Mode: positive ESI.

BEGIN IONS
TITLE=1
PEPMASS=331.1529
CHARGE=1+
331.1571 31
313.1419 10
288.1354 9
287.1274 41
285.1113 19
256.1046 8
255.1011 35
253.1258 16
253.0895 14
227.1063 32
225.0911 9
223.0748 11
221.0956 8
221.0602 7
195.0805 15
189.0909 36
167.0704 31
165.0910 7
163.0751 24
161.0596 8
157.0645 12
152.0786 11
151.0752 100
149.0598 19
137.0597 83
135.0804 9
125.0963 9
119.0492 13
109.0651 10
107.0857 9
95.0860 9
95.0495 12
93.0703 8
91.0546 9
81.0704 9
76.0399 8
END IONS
C19H23O5+; most likely C19H22O5 as [M+H]+. No structure assigned. Retention 3.1 min.
Annotated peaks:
- 331.1571: C19H23O5+ precursor
- 287.1274: C17H19O4+ (C2H4O lost)
- 285.1113: C17H17O4+ (C2H6O lost)
- 255.1011: C16H15O3+ (C3H8O2 lost)
- 227.1063: C15H15O2+
- 225.0911: C15H13O2+
- 221.0956: C16H13O+
- 195.0805: C14H11O+
- 189.0909: C12H13O2+
- 167.0704: C9H11O3+
- 165.0910: C10H13O2+
- 163.0751: C10H11O2+
- 161.0596: C10H9O2+
- 157.0645: C11H9O+
- 151.0752: C9H11O2+
- 149.0598: C9H9O2+
- 137.0597: C8H9O2+
- 135.0804: C9H11O+
- 125.0963: C8H13O+
- 119.0492: C8H7O+
- 109.0651: C7H9O+
- 107.0857: C8H11+
- 95.0860: C7H11+
- 95.0495: C6H7O+
- 93.0703: C7H9+
- 91.0546: C7H7+
- 81.0704: C6H9+

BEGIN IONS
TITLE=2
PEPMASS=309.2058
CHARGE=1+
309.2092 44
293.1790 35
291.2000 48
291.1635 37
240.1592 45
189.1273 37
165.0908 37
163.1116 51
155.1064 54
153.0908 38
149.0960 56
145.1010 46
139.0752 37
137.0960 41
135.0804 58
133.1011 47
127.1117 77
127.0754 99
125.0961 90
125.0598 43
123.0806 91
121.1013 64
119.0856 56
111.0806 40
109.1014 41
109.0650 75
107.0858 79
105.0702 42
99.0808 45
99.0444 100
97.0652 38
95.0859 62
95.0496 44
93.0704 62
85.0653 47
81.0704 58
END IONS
Composition C18H29O4+; not identified further. Retention 3.1 min.
Annotated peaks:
- 309.2092: C18H29O4+ precursor
- 189.1273: C13H17O+
- 165.0908: C10H13O2+
- 163.1116: C11H15O+
- 155.1064: C9H15O2+
- 153.0908: C9H13O2+
- 149.0960: C10H13O+
- 145.1010: C11H13+
- 139.0752: C8H11O2+
- 137.0960: C9H13O+
- 135.0804: C9H11O+
- 133.1011: C10H13+
- 127.1117: C8H15O+
- 127.0754: C7H11O2+
- 125.0961: C8H13O+
- 125.0598: C7H9O2+
- 123.0806: C8H11O+
- 121.1013: C9H13+
- 119.0856: C9H11+
- 111.0806: C7H11O+
- 109.1014: C8H13+
- 109.0650: C7H9O+
- 107.0858: C8H11+
- 105.0702: C8H9+
- 99.0808: C6H11O+
- 99.0444: C5H7O2+
- 97.0652: C6H9O+
- 95.0859: C7H11+
- 95.0496: C6H7O+
- 93.0704: C7H9+
- 85.0653: C5H9O+
- 81.0704: C6H9+

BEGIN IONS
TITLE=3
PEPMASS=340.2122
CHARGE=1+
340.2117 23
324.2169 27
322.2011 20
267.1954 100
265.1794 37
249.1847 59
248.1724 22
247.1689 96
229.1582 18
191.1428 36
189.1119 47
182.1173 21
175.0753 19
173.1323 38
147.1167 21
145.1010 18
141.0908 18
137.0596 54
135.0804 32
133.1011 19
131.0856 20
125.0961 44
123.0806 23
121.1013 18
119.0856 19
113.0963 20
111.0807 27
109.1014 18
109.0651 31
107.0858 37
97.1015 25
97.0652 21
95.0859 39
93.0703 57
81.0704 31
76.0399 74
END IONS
Ion formula probably C18H30NO5+. Retention 3.1 min.
Annotated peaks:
- 340.2117: C18H30NO5+ precursor
- 322.2011: C18H28NO4+ (H2O lost)
- 267.1954: C16H27O3+ (C2H3NO2 lost)
- 265.1794: C16H25O3+ (C2H5NO2 lost)
- 249.1847: C16H25O2+ (C2H5NO3 lost)
- 247.1689: C16H23O2+ (C2H7NO3 lost)
- 229.1582: C16H21O+
- 191.1428: C13H19O+
- 189.1119: C9H17O4+
- 182.1173: C10H16NO2+
- 175.0753: C11H11O2+
- 173.1323: C13H17+
- 147.1167: C11H15+
- 145.1010: C11H13+
- 141.0908: C8H13O2+
- 137.0596: C8H9O2+
- 135.0804: C9H11O+
- 133.1011: C10H13+
- 131.0856: C10H11+
- 125.0961: C8H13O+
- 123.0806: C8H11O+
- 121.1013: C9H13+
- 119.0856: C9H11+
- 113.0963: C7H13O+
- 111.0807: C7H11O+
- 109.1014: C8H13+
- 109.0651: C7H9O+
- 107.0858: C8H11+
- 97.1015: C7H13+
- 97.0652: C6H9O+
- 95.0859: C7H11+
- 93.0703: C7H9+
- 81.0704: C6H9+
- 76.0399: C2H6NO2+

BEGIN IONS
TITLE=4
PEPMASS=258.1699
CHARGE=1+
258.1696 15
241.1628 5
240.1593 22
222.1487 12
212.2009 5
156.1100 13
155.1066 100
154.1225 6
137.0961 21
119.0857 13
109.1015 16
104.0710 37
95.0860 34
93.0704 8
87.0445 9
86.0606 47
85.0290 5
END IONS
C13H24NO4+; most likely C13H23NO4 as [M+H]+. No structure assigned. Retention 3.1 min.
Annotated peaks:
- 258.1696: C13H24NO4+ precursor
- 240.1593: C13H22NO3+ (H2O lost)
- 222.1487: C13H20NO2+ (2 H2O lost)
- 155.1066: C9H15O2+
- 154.1225: C9H16NO+
- 137.0961: C9H13O+
- 119.0857: C9H11+
- 109.1015: C8H13+
- 104.0710: C4H10NO2+
- 95.0860: C7H11+
- 93.0704: C7H9+
- 87.0445: C4H7O2+
- 86.0606: C4H8NO+
- 85.0290: C4H5O2+

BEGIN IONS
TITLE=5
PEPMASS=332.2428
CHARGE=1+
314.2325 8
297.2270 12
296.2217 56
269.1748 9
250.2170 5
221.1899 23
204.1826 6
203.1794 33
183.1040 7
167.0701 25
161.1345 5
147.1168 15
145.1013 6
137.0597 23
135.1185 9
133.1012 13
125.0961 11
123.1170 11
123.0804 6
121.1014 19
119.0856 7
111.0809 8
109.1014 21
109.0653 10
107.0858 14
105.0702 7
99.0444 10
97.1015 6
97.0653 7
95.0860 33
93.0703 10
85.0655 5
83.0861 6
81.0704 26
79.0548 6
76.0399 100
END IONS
C17H34NO5+; most likely C17H33NO5 as [M+H]+. No structure assigned. Retention 3.2 min.
Annotated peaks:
- 314.2325: C17H32NO4+ (H2O lost)
- 296.2217: C17H30NO3+ (2 H2O lost)
- 269.1748: C15H25O4+ (C2H9NO lost)
- 250.2170: C16H28NO+ (CH6O4 lost)
- 221.1899: C15H25O+
- 203.1794: C15H23+
- 167.0701: C9H11O3+
- 147.1168: C11H15+
- 145.1013: C11H13+
- 137.0597: C8H9O2+
- 133.1012: C10H13+
- 125.0961: C8H13O+
- 123.1170: C9H15+
- 123.0804: C8H11O+
- 121.1014: C9H13+
- 119.0856: C9H11+
- 111.0809: C7H11O+
- 109.1014: C8H13+
- 109.0653: C7H9O+
- 107.0858: C8H11+
- 105.0702: C8H9+
- 99.0444: C5H7O2+
- 97.1015: C7H13+
- 97.0653: C6H9O+
- 95.0860: C7H11+
- 93.0703: C7H9+
- 85.0655: C5H9O+
- 83.0861: C6H11+
- 81.0704: C6H9+
- 79.0548: C6H7+
- 76.0399: C2H6NO2+

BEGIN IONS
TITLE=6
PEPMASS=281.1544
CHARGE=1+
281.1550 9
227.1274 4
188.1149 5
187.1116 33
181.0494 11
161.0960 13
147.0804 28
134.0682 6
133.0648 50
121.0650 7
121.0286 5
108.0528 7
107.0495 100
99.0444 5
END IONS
Composition C19H21O2+; not identified further. Retention 3.2 min.
Annotated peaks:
- 281.1550: C19H21O2+ precursor
- 187.1116: C13H15O+ (C6H6O lost)
- 161.0960: C11H13O+
- 147.0804: C10H11O+
- 133.0648: C9H9O+
- 121.0650: C8H9O+
- 121.0286: C7H5O2+
- 107.0495: C7H7O+
- 99.0444: C5H7O2+

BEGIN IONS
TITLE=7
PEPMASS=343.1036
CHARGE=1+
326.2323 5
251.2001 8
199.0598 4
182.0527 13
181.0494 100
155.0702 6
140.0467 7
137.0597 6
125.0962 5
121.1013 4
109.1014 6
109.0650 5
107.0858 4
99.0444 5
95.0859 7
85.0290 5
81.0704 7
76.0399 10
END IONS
Composition C15H19O9+; not identified further. Retention 3.2 min.
Annotated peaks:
- 199.0598: C9H11O5+
- 181.0494: C9H9O4+
- 155.0702: C8H11O3+
- 137.0597: C8H9O2+
- 125.0962: C8H13O+
- 121.1013: C9H13+
- 109.1014: C8H13+
- 109.0650: C7H9O+
- 107.0858: C8H11+
- 99.0444: C5H7O2+
- 95.0859: C7H11+
- 85.0290: C4H5O2+
- 81.0704: C6H9+

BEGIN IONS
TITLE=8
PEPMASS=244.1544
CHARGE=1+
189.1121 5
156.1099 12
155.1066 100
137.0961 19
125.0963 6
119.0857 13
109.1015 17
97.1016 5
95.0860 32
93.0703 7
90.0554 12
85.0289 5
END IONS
Composition C12H22NO4+; not identified further. Retention 3.2 min.
Annotated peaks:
- 189.1121: C9H17O4+ (C3H5N lost)
- 155.1066: C9H15O2+ (C3H7NO2 lost)
- 137.0961: C9H13O+
- 125.0963: C8H13O+
- 119.0857: C9H11+
- 109.1015: C8H13+
- 97.1016: C7H13+
- 95.0860: C7H11+
- 93.0703: C7H9+
- 90.0554: C3H8NO2+
- 85.0289: C4H5O2+

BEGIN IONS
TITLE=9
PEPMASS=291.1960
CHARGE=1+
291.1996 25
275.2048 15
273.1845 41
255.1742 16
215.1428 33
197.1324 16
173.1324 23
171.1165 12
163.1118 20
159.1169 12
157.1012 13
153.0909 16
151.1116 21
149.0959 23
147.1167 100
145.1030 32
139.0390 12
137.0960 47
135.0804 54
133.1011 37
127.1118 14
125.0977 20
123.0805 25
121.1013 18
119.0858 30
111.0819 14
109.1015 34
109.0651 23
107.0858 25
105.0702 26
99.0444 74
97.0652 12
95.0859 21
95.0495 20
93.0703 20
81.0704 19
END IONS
Composition C18H27O3+; not identified further. Retention 3.2 min.
Annotated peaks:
- 273.1845: C18H25O2+ (H2O lost)
- 255.1742: C18H23O+ (2 H2O lost)
- 215.1428: C15H19O+ (C3H8O2 lost)
- 197.1324: C15H17+ (C3H10O3 lost)
- 173.1324: C13H17+
- 171.1165: C13H15+
- 163.1118: C11H15O+
- 159.1169: C12H15+
- 157.1012: C12H13+
- 153.0909: C9H13O2+
- 151.1116: C10H15O+
- 149.0959: C10H13O+
- 147.1167: C11H15+
- 139.0390: C7H7O3+
- 137.0960: C9H13O+
- 135.0804: C9H11O+
- 133.1011: C10H13+
- 127.1118: C8H15O+
- 123.0805: C8H11O+
- 121.1013: C9H13+
- 119.0858: C9H11+
- 109.1015: C8H13+
- 109.0651: C7H9O+
- 107.0858: C8H11+
- 105.0702: C8H9+
- 99.0444: C5H7O2+
- 97.0652: C6H9O+
- 95.0859: C7H11+
- 95.0495: C6H7O+
- 93.0703: C7H9+
- 81.0704: C6H9+

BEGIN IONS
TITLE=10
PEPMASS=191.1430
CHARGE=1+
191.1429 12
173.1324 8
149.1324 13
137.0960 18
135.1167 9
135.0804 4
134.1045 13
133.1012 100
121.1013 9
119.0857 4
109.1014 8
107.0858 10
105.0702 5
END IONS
Composition C13H19O+; not identified further. Retention 3.2 min.
Annotated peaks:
- 191.1429: C13H19O+ precursor
- 173.1324: C13H17+ (H2O lost)
- 149.1324: C11H17+ (C2H2O lost)
- 137.0960: C9H13O+ (C4H6 lost)
- 135.1167: C10H15+ (C3H4O lost)
- 135.0804: C9H11O+ (C4H8 lost)
- 133.1012: C10H13+ (C3H6O lost)
- 121.1013: C9H13+ (C4H6O lost)
- 119.0857: C9H11+ (C4H8O lost)
- 109.1014: C8H13+ (C5H6O lost)
- 107.0858: C8H11+ (C5H8O lost)
- 105.0702: C8H9+ (C5H10O lost)
Ranked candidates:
- 0.04 CC1=CC(=O)CC(C)(C)C1C=CC(C)O as [M+H-H2O]+
- 0.04 4-(2,6,6-Trimethylcyclohexa-1,3-dienyl)but-3-en-2-one, CC(=O)C=CC1=C(C)C=CCC1(C)C as [M+H]+
- 0.04 CC(=O)C=CC1C(C)=CCC(O)C1(C)C as [M+H-H2O]+
- 0.03 Megastigmatrienone, C=CC=CC1C(C)=CC(=O)CC1(C)C as [M+H]+
- 0.85 something else

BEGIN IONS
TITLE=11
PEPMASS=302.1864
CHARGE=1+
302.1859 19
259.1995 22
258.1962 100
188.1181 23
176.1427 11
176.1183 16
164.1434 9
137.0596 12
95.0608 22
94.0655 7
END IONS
Level 4: C17H23N3O2 | [M+H]+. Retention 3.3 min.
Annotated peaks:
- 302.1859: C17H24N3O2+ precursor
- 258.1962: C16H24N3+ (CO2 lost)
- 188.1181: C11H14N3+
- 176.1427: C12H18N+
- 176.1183: C10H14N3+
- 164.1434: C11H18N+
- 137.0596: C8H9O2+
- 95.0608: C5H7N2+
- 94.0655: C6H8N+

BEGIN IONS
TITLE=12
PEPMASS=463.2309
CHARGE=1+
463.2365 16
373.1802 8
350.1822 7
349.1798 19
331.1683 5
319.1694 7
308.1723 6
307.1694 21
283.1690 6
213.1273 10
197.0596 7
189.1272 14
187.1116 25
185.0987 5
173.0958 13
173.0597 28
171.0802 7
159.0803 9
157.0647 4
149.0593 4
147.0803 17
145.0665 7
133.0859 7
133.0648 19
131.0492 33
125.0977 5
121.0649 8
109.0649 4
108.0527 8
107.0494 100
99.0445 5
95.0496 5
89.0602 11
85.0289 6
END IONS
Level 3: C25H34O8 | [M+H]+ | 2-[1,7-bis(4-hydroxyphenyl)heptan-3-yloxy]-6-(hydroxymethyl)oxane-3,4,5-triol or isomer | OCC1OC(OC(CCCCc2ccc(O)cc2)CCc2ccc(O)cc2)C(O)C(O)C1O. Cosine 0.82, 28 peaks. Retention 3.3 min.
Annotated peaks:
- 463.2365: C25H35O8+ precursor
- 373.1802: C25H25O3+ (H10O5 lost)
- 349.1798: C23H25O3+
- 319.1694: C22H23O2+
- 283.1690: C19H23O2+
- 213.1273: C15H17O+
- 197.0596: C13H9O2+
- 189.1272: C13H17O+
- 187.1116: C13H15O+
- 173.0958: C12H13O+
- 173.0597: C11H9O2+
- 171.0802: C12H11O+
- 159.0803: C11H11O+
- 157.0647: C11H9O+
- 149.0593: C9H9O2+
- 147.0803: C10H11O+
- 133.0648: C9H9O+
- 131.0492: C9H7O+
- 121.0649: C8H9O+
- 107.0494: C7H7O+
- 85.0289: C4H5O2+

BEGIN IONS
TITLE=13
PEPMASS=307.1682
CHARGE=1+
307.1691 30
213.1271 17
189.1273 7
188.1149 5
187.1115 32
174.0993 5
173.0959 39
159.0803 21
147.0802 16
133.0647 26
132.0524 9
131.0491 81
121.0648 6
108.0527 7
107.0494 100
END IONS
Composition C21H23O2+; not identified further. Retention 3.3 min.
Annotated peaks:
- 307.1691: C21H23O2+ precursor
- 213.1271: C15H17O+ (C6H6O lost)
- 189.1273: C13H17O+
- 187.1115: C13H15O+
- 173.0959: C12H13O+
- 159.0803: C11H11O+
- 147.0802: C10H11O+
- 133.0647: C9H9O+
- 131.0491: C9H7O+
- 121.0648: C8H9O+
- 107.0494: C7H7O+

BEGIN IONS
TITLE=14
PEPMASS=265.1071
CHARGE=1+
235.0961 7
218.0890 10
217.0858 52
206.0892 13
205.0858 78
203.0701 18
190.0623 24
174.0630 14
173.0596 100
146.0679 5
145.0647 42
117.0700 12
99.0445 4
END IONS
Composition C14H17O5+; not identified further. Retention 3.3 min.
Annotated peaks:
- 235.0961: C13H15O4+ (CH2O lost)
- 217.0858: C13H13O3+ (CH4O2 lost)
- 205.0858: C12H13O3+ (C2H4O2 lost)
- 203.0701: C12H11O3+ (C2H6O2 lost)
- 190.0623: C11H10O3+•
- 173.0596: C11H9O2+ (C3H8O3 lost)
- 145.0647: C10H9O+
- 117.0700: C9H9+
- 99.0445: C5H7O2+

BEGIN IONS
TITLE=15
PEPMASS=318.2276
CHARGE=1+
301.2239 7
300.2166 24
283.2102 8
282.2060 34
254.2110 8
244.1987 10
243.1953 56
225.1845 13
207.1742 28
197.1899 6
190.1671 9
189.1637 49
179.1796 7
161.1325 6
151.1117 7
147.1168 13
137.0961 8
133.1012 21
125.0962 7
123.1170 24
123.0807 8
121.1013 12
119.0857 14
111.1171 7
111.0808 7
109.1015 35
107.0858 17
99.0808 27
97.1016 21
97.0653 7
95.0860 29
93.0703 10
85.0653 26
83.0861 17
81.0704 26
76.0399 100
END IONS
C16H32NO5+; most likely C16H31NO5 as [M+H]+. No structure assigned. Retention 3.4 min.
Annotated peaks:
- 300.2166: C16H30NO4+ (H2O lost)
- 282.2060: C16H28NO3+ (2 H2O lost)
- 254.2110: C15H28NO2+ (CH2O2 + H2O lost)
- 243.1953: C14H27O3+ (C2H5NO2 lost)
- 225.1845: C14H25O2+ (C2H7NO3 lost)
- 207.1742: C14H23O+
- 197.1899: C13H25O+
- 189.1637: C14H21+
- 179.1796: C13H23+
- 161.1325: C12H17+
- 151.1117: C10H15O+
- 147.1168: C11H15+
- 137.0961: C9H13O+
- 133.1012: C10H13+
- 125.0962: C8H13O+
- 123.1170: C9H15+
- 123.0807: C8H11O+
- 121.1013: C9H13+
- 119.0857: C9H11+
- 111.1171: C8H15+
- 111.0808: C7H11O+
- 109.1015: C8H13+
- 107.0858: C8H11+
- 99.0808: C6H11O+
- 97.1016: C7H13+
- 97.0653: C6H9O+
- 95.0860: C7H11+
- 93.0703: C7H9+
- 85.0653: C5H9O+
- 83.0861: C6H11+
- 81.0704: C6H9+
- 76.0399: C2H6NO2+

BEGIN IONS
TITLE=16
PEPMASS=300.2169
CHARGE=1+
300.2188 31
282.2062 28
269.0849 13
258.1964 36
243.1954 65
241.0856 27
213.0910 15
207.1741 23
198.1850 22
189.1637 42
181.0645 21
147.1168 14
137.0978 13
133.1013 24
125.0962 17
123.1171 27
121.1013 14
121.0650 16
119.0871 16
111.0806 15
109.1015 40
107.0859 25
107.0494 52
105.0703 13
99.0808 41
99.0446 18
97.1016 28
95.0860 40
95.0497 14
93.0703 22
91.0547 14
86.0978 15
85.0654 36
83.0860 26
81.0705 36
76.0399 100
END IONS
Composition C16H30NO4+; not identified further. Co-elutes with scan 15, which gives this ion as a fragment: possibly formed in the source. Retention 3.4 min.
Annotated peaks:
- 300.2188: C16H30NO4+ precursor
- 282.2062: C16H28NO3+ (H2O lost)
- 243.1954: C14H27O3+ (C2H3NO lost)
- 207.1741: C14H23O+ (C2H7NO3 lost)
- 198.1850: C12H24NO+
- 189.1637: C14H21+
- 147.1168: C11H15+
- 133.1013: C10H13+
- 125.0962: C8H13O+
- 123.1171: C9H15+
- 121.1013: C9H13+
- 121.0650: C8H9O+
- 111.0806: C7H11O+
- 109.1015: C8H13+
- 107.0859: C8H11+
- 107.0494: C7H7O+
- 105.0703: C8H9+
- 99.0808: C6H11O+
- 99.0446: C5H7O2+
- 97.1016: C7H13+
- 95.0860: C7H11+
- 95.0497: C6H7O+
- 93.0703: C7H9+
- 91.0547: C7H7+
- 85.0654: C5H9O+
- 83.0860: C6H11+
- 81.0705: C6H9+
- 76.0399: C2H6NO2+

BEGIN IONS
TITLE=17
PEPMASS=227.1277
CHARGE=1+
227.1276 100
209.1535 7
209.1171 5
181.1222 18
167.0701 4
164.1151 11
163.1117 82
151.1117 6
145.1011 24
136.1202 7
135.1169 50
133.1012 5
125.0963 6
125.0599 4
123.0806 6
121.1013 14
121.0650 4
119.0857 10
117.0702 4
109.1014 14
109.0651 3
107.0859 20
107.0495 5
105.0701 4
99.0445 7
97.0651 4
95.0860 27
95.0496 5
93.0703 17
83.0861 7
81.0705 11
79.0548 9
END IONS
Composition C12H19O4+; not identified further. Retention 3.4 min.
Annotated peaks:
- 227.1276: C12H19O4+ precursor
- 209.1171: C12H17O3+ (H2O lost)
- 181.1222: C11H17O2+ (CH2O2 lost)
- 167.0701: C9H11O3+ (C3H8O lost)
- 163.1117: C11H15O+ (CH2O2 + H2O lost)
- 151.1117: C10H15O+ (C2H4O3 lost)
- 145.1011: C11H13+ (CH6O4 lost)
- 135.1169: C10H15+ (C2H4O4 lost)
- 133.1012: C10H13+ (C2H6O4 lost)
- 125.0963: C8H13O+
- 125.0599: C7H9O2+
- 123.0806: C8H11O+
- 121.1013: C9H13+
- 121.0650: C8H9O+
- 119.0857: C9H11+
- 117.0702: C9H9+
- 109.1014: C8H13+
- 109.0651: C7H9O+
- 107.0859: C8H11+
- 107.0495: C7H7O+
- 105.0701: C8H9+
- 99.0445: C5H7O2+
- 97.0651: C6H9O+
- 95.0860: C7H11+
- 95.0496: C6H7O+
- 93.0703: C7H9+
- 83.0861: C6H11+
- 81.0705: C6H9+
- 79.0548: C6H7+

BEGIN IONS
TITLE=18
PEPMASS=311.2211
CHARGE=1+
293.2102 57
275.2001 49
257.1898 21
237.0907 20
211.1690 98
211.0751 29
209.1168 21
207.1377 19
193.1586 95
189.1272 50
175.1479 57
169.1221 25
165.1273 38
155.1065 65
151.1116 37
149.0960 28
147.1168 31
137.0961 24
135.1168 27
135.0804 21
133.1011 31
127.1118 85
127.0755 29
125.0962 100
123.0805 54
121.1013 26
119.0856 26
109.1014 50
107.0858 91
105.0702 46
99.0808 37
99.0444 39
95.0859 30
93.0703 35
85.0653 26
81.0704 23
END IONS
Composition C18H31O4+; not identified further. Retention 3.4 min.
Annotated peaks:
- 293.2102: C18H29O3+ (H2O lost)
- 275.2001: C18H27O2+ (2 H2O lost)
- 257.1898: C18H25O+ (3 H2O lost)
- 211.1690: C13H23O2+
- 209.1168: C12H17O3+
- 207.1377: C13H19O2+
- 193.1586: C13H21O+
- 175.1479: C13H19+
- 169.1221: C10H17O2+
- 165.1273: C11H17O+
- 155.1065: C9H15O2+
- 151.1116: C10H15O+
- 149.0960: C10H13O+
- 147.1168: C11H15+
- 137.0961: C9H13O+
- 135.1168: C10H15+
- 135.0804: C9H11O+
- 133.1011: C10H13+
- 127.1118: C8H15O+
- 127.0755: C7H11O2+
- 125.0962: C8H13O+
- 123.0805: C8H11O+
- 121.1013: C9H13+
- 119.0856: C9H11+
- 109.1014: C8H13+
- 107.0858: C8H11+
- 105.0702: C8H9+
- 99.0808: C6H11O+
- 99.0444: C5H7O2+
- 95.0859: C7H11+
- 93.0703: C7H9+
- 85.0653: C5H9O+
- 81.0704: C6H9+

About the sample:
Organism or sample type: Homo sapiens
Acquired on: Q Exactive
Preparation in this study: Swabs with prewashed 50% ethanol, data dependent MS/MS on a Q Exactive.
Material: skin or object surface swab
Extract: 50% ethanol swab
Data set: MS Group 4 Person 4.1 through 4.4
MassIVE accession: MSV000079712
